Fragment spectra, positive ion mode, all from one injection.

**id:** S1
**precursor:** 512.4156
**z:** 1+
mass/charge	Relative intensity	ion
345.2762	17
327.2005	273	C14H31O8+
283.1742	18
230.8604	16
221.1393	21
214.9155	18
177.1122	144	C8H17O4+
133.0859	630	C6H13O3+
89.0597	1000	C4H9O2+
87.0447	19
Call: Likely formula C26H54O8 ([M+NH4]+, ion C26H58NO8+). Likely class: Organooxygen compounds. Retention 6.9 min.
Chance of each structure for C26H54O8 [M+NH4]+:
  Dodecylheptaglycol, CCCCCCCCCCCCOCCOCCOCCOCCOCCOCCOCCO (30%)
  CCCCCCCCCCC(C)OCCOCCOCCOCCOCCOCCOCCO (in silico) (5%)
  none of these (65%)

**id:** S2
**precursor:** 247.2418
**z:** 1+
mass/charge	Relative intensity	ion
247.2424	1000	precursor
163.1477	244	C12H19+ (loss of C6H12)
149.1322	343	C11H17+ (loss of C7H14)
135.1169	520	C10H15+
124.0869	390
121.1012	543	C9H13+
107.0855	265	C8H11+
95.0855	441	C7H11+
93.0699	374	C7H9+
81.0700	306	C6H9+
Call: Ion formula C18H31+; adduct and structure open. Retention 6.9 min.

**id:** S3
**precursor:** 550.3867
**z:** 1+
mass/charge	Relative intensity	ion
550.3887	74	precursor
532.3740	63	C28H55NO6P+ (loss of H2O)
527.4932	12
261.1184	15
185.0768	22
184.0733	1000	C5H15NO4P+
124.9996	110	C2H6O4P+
104.1070	858	C5H14NO+
86.0966	214	C5H12N+
60.0812	58	C3H10N+
Call: [M+H]+ of LPC 20:1, C28H56NO7P (rule-based lipid annotation). Retention 6.9 min.

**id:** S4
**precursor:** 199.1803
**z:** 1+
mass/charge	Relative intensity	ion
199.1806	284	precursor
135.9698	30
128.9504	31
117.9594	47
100.0758	402	C5H10NO+ (loss of C6H13N)
97.0647	29
83.0856	43	C6H11+
74.0967	1000	C4H12N+
72.0448	37
55.0547	41	C4H7+
Call: Likely formula C11H22N2O ([M+H]+, ion C11H23N2O+). Likely class: Organic carbonic acids and derivatives. Retention 6.9 min.
Chance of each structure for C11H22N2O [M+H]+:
  3-cyclohexyl-1,1-diethylurea, CCN(CC)C(=O)NC1CCCCC1 (20%)
  none of these (80%)

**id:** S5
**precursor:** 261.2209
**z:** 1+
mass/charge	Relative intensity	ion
261.2212	1000	precursor
243.2104	341	C18H27+ (loss of H2O)
149.1324	264	C11H17+
135.1170	278	C10H15+
121.1011	377	C9H13+
107.0855	301	C8H11+
95.0856	241	C7H11+
93.0699	383	C7H9+
81.0699	250	C6H9+
67.0545	168	C5H7+
Call: Ion formula C18H29O+; adduct and structure open. Retention 6.9 min.

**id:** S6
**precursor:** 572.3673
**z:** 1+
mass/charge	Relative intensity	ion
514.2997	80
513.2937	356	C25H47NaO7P+ (loss of C3H9N)
426.4747	68
184.0728	275
146.9814	66	C2H5NaO4P+
104.1070	1000	C5H14NO+
86.0965	149	C5H12N+
69.9270	54
61.9179	58
Call: Likely formula C28H56NO7P ([M+Na]+, ion C28H56NNaO7P+). Retention 6.9 min.

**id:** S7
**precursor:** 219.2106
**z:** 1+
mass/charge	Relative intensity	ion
219.2108	1000	precursor
149.1326	296	C11H17+ (loss of C5H10)
135.1169	725	C10H15+ (loss of C6H12)
121.1012	981	C9H13+ (loss of C7H14)
107.0856	275	C8H11+
95.0855	300	C7H11+
93.0700	384	C7H9+
81.0701	397	C6H9+
79.0544	188	C6H7+
67.0546	219	C5H7+
Call: Ion formula C16H27+; adduct and structure open. Possibly formed in the source. Retention 6.9 min.

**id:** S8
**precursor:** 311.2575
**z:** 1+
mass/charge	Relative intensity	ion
311.2576	1000	precursor
121.1012	304	C9H13+
97.1012	330	C7H13+
95.0855	387	C7H11+
83.0857	508	C6H11+
81.0700	448	C6H9+
69.0702	556	C5H9+
67.0546	288	C5H7+
57.0340	258	C3H5O+
55.0547	259	C4H7+
Call: Ion formula C19H35O3+; adduct and structure open. Likely class: Glycerolipids. Retention 7.0 min.

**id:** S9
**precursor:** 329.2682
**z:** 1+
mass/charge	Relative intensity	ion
237.2209	585	C16H29O+ (loss of C3H8O3)
219.2109	889	C16H27+
135.1168	743	C10H15+
121.1013	1000	C9H13+
107.0856	438	C8H11+
97.1012	505	C7H13+
95.0856	454	C7H11+
83.0857	586	C6H11+
81.0700	662	C6H9+
69.0702	494	C5H9+
Call: Likely formula C19H36O4 ([M+H]+, ion C19H37O4+). Likely class: Glycerolipids. Retention 7.0 min.

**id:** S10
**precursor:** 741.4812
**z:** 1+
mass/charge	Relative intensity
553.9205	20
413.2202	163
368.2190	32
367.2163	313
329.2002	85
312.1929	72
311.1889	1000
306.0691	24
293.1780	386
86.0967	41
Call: Unknown. Retention 7.0 min.

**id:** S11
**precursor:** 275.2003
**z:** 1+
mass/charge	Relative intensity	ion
275.2002	1000	precursor
257.1895	117	C18H25O+ (loss of H2O)
219.1747	148	C15H23O+ (loss of C3H4O)
147.1167	184	C11H15+
133.1010	230	C10H13+
119.0854	244	C9H11+
105.0700	191	C8H9+
95.0857	124	C7H11+
91.0542	166	C7H7+
81.0701	125	C6H9+
Call: Ion formula C18H27O2+; adduct and structure open. Likely class: Fatty Acyls. Retention 7.0 min.

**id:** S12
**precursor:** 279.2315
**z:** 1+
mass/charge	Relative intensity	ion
279.2315	623	precursor
147.1169	197	C11H15+
135.1165	212	C10H15+
109.1013	469	C8H13+
107.0855	216	C8H11+
95.0854	774	C7H11+
93.0699	284	C7H9+
81.0701	1000	C6H9+
71.0857	265	C5H11+
67.0546	785	C5H7+
Call: Ion formula C18H31O2+; adduct and structure open. Likely class: Fatty Acyls. Retention 7.0 min.

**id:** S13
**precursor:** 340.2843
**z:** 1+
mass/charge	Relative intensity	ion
340.2847	1000	precursor
298.2749	258	C18H36NO2+ (loss of C2H2O)
280.2637	173	C18H34NO+ (loss of C2H4O2)
97.1013	155	C7H13+
95.0855	179	C7H11+
83.0856	240	C6H11+
81.0701	182	C6H9+
69.0701	258	C5H9+
60.0448	359	C2H6NO+
55.0547	133	C4H7+
Call: Ion formula C20H38NO3+; adduct and structure open. Retention 7.1 min.

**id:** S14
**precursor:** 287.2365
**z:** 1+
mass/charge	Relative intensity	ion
287.2371	1000	precursor
269.2271	376	C20H29+ (loss of H2O)
171.1167	220	C13H15+
157.1012	80	C12H13+
131.0856	262	C10H11+
129.0698	74	C10H9+
117.0701	164	C9H9+
105.0700	283	C8H9+
95.0856	74	C7H11+
57.0704	86	C4H9+
Call: Ion formula C20H31O+; adduct and structure open. Retention 7.2 min.

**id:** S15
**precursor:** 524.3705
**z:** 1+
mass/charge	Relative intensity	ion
524.3717	66	precursor
506.3599	44	C26H53NO6P+ (loss of H2O)
341.3074	15
339.2909	14
185.0770	38
184.0734	1000	C5H15NO4P+
125.0002	67	C2H6O4P+
104.1070	737	C5H14NO+
86.0965	200	C5H12N+
60.0812	63	C3H10N+
Call: Level 3: LPC 18:0 | C26H54NO7P | [M+H]+. Retention 7.2 min.

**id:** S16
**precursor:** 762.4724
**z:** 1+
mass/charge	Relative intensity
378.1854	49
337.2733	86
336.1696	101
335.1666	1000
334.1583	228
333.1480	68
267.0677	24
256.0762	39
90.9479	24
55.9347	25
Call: Not annotated. Retention 7.2 min.

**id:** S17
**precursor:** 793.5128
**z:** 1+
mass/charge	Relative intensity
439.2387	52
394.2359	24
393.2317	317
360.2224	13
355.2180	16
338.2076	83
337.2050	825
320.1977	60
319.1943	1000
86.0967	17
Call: Unassigned. Retention 7.2 min.

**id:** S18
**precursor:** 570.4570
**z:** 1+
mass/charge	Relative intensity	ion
393.2293	20
371.2274	163	C16H35O9+
356.2133	17
337.2058	16
319.1956	20
283.1753	19
177.1123	159	C8H17O4+
133.0859	610	C6H13O3+
89.0597	1000	C4H9O2+
87.0444	35
Call: Likely formula C29H60O9 ([M+NH4]+, ion C29H64NO9+). Retention 7.2 min.
Chance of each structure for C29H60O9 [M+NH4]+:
  CCCCCCCCCCCC(C)OCCOCCOCCOCCOCCOCCOCCOCCO (26%)
  CCCCCCCCCCCCCOCCOCCOCCOCCOCCOCCOCCOCCO (14%)
  CCCCCCCCCCC(CC)OCCOCCOCCOCCOCCOCCOCCOCCO (in silico) (4%)
  CCCCCCC(CCCCCC)OCCOCCOCCOCCOCCOCCOCCOCCO (in silico) (3%)
  none of these (53%)

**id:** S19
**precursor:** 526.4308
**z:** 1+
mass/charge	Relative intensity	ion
341.3049	73
327.2014	229	C14H31O8+
184.0735	100	C9H12O4+•
177.1124	164
133.0860	614
106.0500	37
104.1073	75
89.0598	1000
88.0393	75
57.0703	50	C4H9+
Call: Likely formula C27H56O8 ([M+NH4]+, ion C27H60NO8+). Likely class: Organooxygen compounds. Retention 7.2 min.
Chance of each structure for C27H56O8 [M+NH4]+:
  CCCCCCCCCCCCCOCCOCCOCCOCCOCCOCCOCCO (19%)
  CCCCCCCCCCCC(C)OCCOCCOCCOCCOCCOCCOCCO (in silico) (10%)
  none of these (71%)

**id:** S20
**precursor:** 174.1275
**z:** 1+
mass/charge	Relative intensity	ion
174.1277	1000	precursor
159.1045	63	C11H13N+•
151.9398	72
145.0887	39	C10H11N+•
133.1010	32
132.0807	255	C9H10N+ (loss of C3H6)
119.0857	31
118.0648	74	C8H8N+ (loss of C4H8)
93.0699	33
81.0700	32
Call: Formula C12H15N, ion [M+H]+. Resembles 2,2,4-Trimethyl-1,2-dihydroquinoline (CC1=CC(C)(C)Nc2ccccc21) but not peak for peak; possibly an isomer. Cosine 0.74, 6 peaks. Retention 7.3 min.

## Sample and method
Organism: Mus musculus
Instrument: Q Exactive
Study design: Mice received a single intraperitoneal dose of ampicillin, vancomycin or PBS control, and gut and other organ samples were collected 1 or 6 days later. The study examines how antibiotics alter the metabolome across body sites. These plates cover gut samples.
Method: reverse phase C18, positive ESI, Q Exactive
Extract: methanol-water (1:1)
Material: ileum
Data set: ABX 3D Mouse Plates 1-16
Keywords: 3DMouse
